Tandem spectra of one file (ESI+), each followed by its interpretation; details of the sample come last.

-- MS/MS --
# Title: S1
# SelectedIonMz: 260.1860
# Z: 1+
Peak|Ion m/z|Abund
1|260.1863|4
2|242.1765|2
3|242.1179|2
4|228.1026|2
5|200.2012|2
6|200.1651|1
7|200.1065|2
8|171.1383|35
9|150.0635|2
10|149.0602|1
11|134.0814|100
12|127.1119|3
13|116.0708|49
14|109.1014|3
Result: The ion is C13H26NO4+. (p = 1.00). Elutes at 7.8 min.
Peak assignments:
  116.0708 C5H10NO2+
  134.0814 C5H12NO3+
  171.1383 C10H19O2+ loss of C3H7NO2
  260.1863 C13H26NO4+ precursor

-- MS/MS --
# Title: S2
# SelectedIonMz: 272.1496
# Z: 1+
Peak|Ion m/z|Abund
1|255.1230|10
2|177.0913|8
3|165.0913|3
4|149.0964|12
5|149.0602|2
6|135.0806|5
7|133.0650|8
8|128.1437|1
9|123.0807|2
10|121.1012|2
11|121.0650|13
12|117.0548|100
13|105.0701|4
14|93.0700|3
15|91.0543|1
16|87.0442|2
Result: C13H22NO5+; most likely C13H18O5 as [M+NH4]+. No structure assigned. (p = 0.98). Elutes at 7.7 min.
Peak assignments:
  117.0548 C5H9O3+
  121.0650 C8H9O+
  133.0650 C9H9O+
  135.0806 C9H11O+
  149.0964 C10H13O+
  177.0913 C11H13O2+ loss of C2H9NO3
  255.1230 C13H19O5+ loss of NH3

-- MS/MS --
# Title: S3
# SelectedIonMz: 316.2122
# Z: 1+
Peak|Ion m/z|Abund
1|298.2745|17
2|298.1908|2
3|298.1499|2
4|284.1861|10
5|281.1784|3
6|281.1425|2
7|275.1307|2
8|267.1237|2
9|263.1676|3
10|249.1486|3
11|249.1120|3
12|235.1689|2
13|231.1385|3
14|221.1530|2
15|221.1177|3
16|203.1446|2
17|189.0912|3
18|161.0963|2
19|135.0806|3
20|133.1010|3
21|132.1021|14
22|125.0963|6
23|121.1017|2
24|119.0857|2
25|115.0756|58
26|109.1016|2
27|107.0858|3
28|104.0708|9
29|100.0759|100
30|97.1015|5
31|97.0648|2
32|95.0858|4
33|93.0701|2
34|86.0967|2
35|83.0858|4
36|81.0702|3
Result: The ion is C16H30NO5+. (p = 1.00). Elutes at 7.7 min.
Peak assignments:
  97.1015 C7H13+
  100.0759 C5H10NO+
  104.0708 C4H10NO2+
  115.0756 C6H11O2+
  125.0963 C8H13O+
  132.1021 C6H14NO2+
  284.1861 C15H26NO4+ loss of CH4O

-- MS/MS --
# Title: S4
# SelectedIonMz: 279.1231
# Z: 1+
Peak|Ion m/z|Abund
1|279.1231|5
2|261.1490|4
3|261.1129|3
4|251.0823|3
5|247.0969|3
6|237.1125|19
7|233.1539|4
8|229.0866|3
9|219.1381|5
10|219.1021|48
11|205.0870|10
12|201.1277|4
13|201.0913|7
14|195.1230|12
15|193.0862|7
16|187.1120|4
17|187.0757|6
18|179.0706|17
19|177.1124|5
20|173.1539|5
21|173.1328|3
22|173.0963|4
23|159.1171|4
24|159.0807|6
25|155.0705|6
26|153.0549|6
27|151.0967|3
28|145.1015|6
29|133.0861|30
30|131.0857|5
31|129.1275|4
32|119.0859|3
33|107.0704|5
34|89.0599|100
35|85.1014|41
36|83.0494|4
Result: C15H19O5+; most likely C15H18O5 as [M+H]+. No structure assigned. (p = 0.92). Elutes at 7.8 min.
Peak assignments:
  85.1014 C6H13+
  89.0599 C4H9O2+
  107.0704 C4H11O3+
  131.0857 C10H11+
  145.1015 C11H13+
  153.0549 C8H9O3+
  155.0705 C8H11O3+
  159.0807 C11H11O+
  159.1171 C12H15+
  173.0963 C12H13O+
  179.0706 C10H11O3+
  187.0757 C12H11O2+ loss of C3H8O3
  193.0862 C11H13O3+ loss of C4H6O2
  201.0913 C13H13O2+ loss of C2H6O3
  201.1277 C14H17O+ loss of CH2O4
  205.0870 C12H13O3+ loss of C3H6O2
  219.1021 C13H15O3+ loss of C2H4O2
  237.1125 C13H17O4+ loss of C2H2O
  279.1231 C15H19O5+ precursor

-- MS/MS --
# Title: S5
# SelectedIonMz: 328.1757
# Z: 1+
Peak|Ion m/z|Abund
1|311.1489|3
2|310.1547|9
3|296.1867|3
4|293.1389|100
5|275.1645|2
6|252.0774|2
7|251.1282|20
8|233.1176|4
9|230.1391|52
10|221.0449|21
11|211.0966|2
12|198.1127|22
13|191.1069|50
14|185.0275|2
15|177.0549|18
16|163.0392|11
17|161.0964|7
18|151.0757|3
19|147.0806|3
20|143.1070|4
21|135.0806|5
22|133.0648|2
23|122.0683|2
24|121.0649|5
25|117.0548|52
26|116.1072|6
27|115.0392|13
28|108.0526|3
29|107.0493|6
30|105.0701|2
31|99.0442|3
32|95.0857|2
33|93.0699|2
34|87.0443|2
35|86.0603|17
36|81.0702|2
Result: The ion is C16H26NO6+. (p = 0.97). Elutes at 7.7 min.
Peak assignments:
  107.0493 C7H7O+
  115.0392 C5H7O3+
  117.0548 C5H9O3+
  121.0649 C8H9O+
  135.0806 C9H11O+
  143.1070 C8H15O2+
  161.0964 C11H13O+
  163.0392 C9H7O3+
  177.0549 C10H9O3+
  191.1069 C12H15O2+
  198.1127 C10H16NO3+
  230.1391 C11H20NO4+ loss of C5H6O2
  233.1176 C14H17O3+ loss of C2H9NO3
  251.1282 C14H19O4+ loss of C2H7NO2
  293.1389 C16H21O5+ loss of H2O + NH3

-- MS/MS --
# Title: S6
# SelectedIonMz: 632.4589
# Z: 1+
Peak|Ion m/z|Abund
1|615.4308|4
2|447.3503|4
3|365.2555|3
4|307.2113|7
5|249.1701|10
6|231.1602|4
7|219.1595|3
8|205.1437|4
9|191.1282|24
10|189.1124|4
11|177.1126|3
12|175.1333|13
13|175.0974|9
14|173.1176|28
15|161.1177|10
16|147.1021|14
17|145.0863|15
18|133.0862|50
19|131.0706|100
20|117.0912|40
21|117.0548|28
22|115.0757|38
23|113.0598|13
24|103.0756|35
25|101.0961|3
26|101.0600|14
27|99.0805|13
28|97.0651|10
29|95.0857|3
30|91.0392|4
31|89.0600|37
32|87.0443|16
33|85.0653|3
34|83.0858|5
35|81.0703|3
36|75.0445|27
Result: C30H66NO12+; most likely C30H62O12 as [M+NH4]+. No structure assigned. (p = 0.92). Elutes at 7.7 min.
Peak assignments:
  75.0445 C3H7O2+
  83.0858 C6H11+
  87.0443 C4H7O2+
  89.0600 C4H9O2+
  97.0651 C6H9O+
  99.0805 C6H11O+
  101.0600 C5H9O2+
  103.0756 C5H11O2+
  113.0598 C6H9O2+
  115.0757 C6H11O2+
  117.0548 C5H9O3+
  117.0912 C6H13O2+
  131.0706 C6H11O3+
  145.0863 C7H13O3+
  147.1021 C7H15O3+
  161.1177 C8H17O3+
  173.1176 C9H17O3+
  175.0974 C8H15O4+
  175.1333 C9H19O3+
  189.1124 C9H17O4+
  191.1282 C9H19O4+
  205.1437 C10H21O4+
  231.1602 C12H23O4+
  249.1701 C12H25O5+
  307.2113 C15H31O6+

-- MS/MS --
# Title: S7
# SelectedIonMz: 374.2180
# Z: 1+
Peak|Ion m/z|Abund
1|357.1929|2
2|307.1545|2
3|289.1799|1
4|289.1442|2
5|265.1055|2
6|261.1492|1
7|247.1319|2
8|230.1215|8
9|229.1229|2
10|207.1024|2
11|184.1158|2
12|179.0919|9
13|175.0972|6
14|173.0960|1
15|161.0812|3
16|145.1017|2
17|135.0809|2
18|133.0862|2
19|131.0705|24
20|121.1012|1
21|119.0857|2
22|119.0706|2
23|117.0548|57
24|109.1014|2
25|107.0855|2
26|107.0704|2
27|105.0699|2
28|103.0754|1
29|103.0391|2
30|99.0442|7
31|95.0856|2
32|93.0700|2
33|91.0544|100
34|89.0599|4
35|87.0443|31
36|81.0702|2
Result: C18H32NO7+; most likely C18H28O7 as [M+NH4]+. No structure assigned. (p = 0.96). Elutes at 7.7 min.
Peak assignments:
  87.0443 C4H7O2+
  91.0544 C7H7+
  99.0442 C5H7O2+
  117.0548 C5H9O3+
  131.0705 C6H11O3+
  175.0972 C8H15O4+
  179.0919 C7H15O5+
Structure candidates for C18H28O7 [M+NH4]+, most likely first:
  COC(=O)COCCOCCOCCOCCOCc1ccccc1 (16%)
  O=C(CCOCCOCCOCCOCCO)OCc1ccccc1 (16%)
  O=C(O)CCOCCOCCOCCOCCOCc1ccccc1 (12%)
  none of these (56%)

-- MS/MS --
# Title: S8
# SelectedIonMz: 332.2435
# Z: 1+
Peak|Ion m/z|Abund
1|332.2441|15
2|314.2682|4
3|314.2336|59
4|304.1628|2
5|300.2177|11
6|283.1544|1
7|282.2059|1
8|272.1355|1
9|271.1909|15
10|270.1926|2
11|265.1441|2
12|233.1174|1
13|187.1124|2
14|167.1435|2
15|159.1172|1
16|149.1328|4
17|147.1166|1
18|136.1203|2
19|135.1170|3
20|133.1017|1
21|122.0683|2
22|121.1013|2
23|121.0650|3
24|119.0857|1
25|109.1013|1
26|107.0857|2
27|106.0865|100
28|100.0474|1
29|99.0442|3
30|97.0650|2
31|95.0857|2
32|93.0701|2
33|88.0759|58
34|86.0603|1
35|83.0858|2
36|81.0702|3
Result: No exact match. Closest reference: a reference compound, O=C(CCCCCCCCCO)N(CCO)CCO ([M+H]+ 276.2169), shifted by +56.0262 (+C3H4O). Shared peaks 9, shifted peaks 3. That gives C17H33NO5 ([M+H]+). The scaffold is a hypothesis. Elutes at 7.7 min.
Peak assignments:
  81.0702 C6H9+
  83.0858 C6H11+
  86.0603 C4H8NO+
  88.0759 C4H10NO+
  93.0701 C7H9+
  95.0857 C7H11+
  97.0650 C6H9O+
  106.0865 C4H12NO2+
  107.0857 C8H11+
  135.1170 C10H15+
  167.1435 C11H19O+
  271.1909 C15H27O4+ loss of C2H7NO
  314.2336 C17H32NO4+ loss of H2O
  332.2441 C17H34NO5+ precursor

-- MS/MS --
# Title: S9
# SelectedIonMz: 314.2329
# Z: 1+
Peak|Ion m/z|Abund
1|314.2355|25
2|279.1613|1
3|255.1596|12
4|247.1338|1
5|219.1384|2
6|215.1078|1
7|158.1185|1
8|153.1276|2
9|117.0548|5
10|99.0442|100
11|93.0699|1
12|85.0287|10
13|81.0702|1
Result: The ion is C17H32NO4+. Likely class: Fatty Acyls. (p = 1.00). Elutes at 7.8 min.
Peak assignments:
  85.0287 C4H5O2+
  99.0442 C5H7O2+
  117.0548 C5H9O3+
  255.1596 C14H23O4+ loss of C3H9N
  314.2355 C17H32NO4+ precursor

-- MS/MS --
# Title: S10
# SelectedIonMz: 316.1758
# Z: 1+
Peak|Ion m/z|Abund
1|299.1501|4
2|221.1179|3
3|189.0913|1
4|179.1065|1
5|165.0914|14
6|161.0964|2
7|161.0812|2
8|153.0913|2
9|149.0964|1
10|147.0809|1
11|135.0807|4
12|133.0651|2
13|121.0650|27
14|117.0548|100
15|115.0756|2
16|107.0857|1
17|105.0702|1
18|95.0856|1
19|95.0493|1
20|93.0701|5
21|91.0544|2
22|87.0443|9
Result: C15H26NO6+; most likely C15H22O6 as [M+NH4]+. No structure assigned. (p = 0.98). Elutes at 7.7 min.
Peak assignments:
  87.0443 C4H7O2+
  93.0701 C7H9+
  117.0548 C5H9O3+
  121.0650 C8H9O+
  165.0914 C10H13O2+
Structure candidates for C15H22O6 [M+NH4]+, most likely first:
  methyl 2-[2-[2-(2-phenoxyethoxy)ethoxy]ethoxy]acetate, COC(=O)COCCOCCOCCOc1ccccc1 (43%)
  none of these (57%)

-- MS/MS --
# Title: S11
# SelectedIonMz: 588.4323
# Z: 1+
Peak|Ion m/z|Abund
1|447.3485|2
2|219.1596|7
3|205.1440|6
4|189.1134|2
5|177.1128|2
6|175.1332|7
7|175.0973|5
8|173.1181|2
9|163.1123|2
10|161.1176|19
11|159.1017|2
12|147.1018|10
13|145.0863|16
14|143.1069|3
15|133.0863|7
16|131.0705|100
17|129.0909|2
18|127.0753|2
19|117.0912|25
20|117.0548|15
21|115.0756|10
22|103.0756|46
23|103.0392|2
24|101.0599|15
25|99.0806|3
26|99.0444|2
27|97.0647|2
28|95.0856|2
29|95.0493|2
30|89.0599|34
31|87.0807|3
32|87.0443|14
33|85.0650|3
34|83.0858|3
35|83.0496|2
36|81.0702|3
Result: C28H62NO11+; most likely C28H58O11 as [M+NH4]+. No structure assigned. Likely class: Organooxygen compounds. (p = 0.91). Elutes at 7.7 min.
Peak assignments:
  87.0443 C4H7O2+
  89.0599 C4H9O2+
  101.0599 C5H9O2+
  103.0756 C5H11O2+
  115.0756 C6H11O2+
  117.0548 C5H9O3+
  117.0912 C6H13O2+
  131.0705 C6H11O3+
  145.0863 C7H13O3+
  147.1018 C7H15O3+
  161.1176 C8H17O3+
  175.0973 C8H15O4+
  175.1332 C9H19O3+
  205.1440 C10H21O4+
  219.1596 C11H23O4+

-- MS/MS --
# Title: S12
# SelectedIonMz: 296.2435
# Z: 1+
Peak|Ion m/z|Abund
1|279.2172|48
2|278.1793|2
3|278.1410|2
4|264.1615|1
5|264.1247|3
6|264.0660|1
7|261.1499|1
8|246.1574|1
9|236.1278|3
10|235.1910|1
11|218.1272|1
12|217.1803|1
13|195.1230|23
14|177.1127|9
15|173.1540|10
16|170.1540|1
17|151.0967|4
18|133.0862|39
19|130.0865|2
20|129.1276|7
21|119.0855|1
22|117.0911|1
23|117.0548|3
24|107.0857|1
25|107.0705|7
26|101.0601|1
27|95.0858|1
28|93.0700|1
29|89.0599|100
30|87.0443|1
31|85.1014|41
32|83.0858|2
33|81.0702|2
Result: C14H34NO5+; most likely C14H30O5 as [M+NH4]+. No structure assigned. Likely class: Organooxygen compounds. (p = 0.97). Elutes at 7.8 min.
Peak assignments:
  85.1014 C6H13+
  89.0599 C4H9O2+
  107.0705 C4H11O3+
  129.1276 C8H17O+
  195.1230 C8H19O5+
  279.2172 C14H31O5+ loss of NH3
Structure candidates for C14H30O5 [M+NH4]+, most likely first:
  2-[2-[2-[2-(4-methylpentoxy)ethoxy]ethoxy]ethoxy]ethanol, CC(C)CCCOCCOCCOCCOCCO (12%)
  2-[2-[2-[2-(3-methylpentoxy)ethoxy]ethoxy]ethoxy]ethanol, CCC(C)CCOCCOCCOCCOCCO (5%)
  2-[2-[2-(2-hexoxyethoxy)ethoxy]ethoxy]ethanol, CCCCCCOCCOCCOCCOCCO (in silico) (4%)
  none of these (79%)

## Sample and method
Source given for the study: environmental samples
Acquired on: Q Exactive
Study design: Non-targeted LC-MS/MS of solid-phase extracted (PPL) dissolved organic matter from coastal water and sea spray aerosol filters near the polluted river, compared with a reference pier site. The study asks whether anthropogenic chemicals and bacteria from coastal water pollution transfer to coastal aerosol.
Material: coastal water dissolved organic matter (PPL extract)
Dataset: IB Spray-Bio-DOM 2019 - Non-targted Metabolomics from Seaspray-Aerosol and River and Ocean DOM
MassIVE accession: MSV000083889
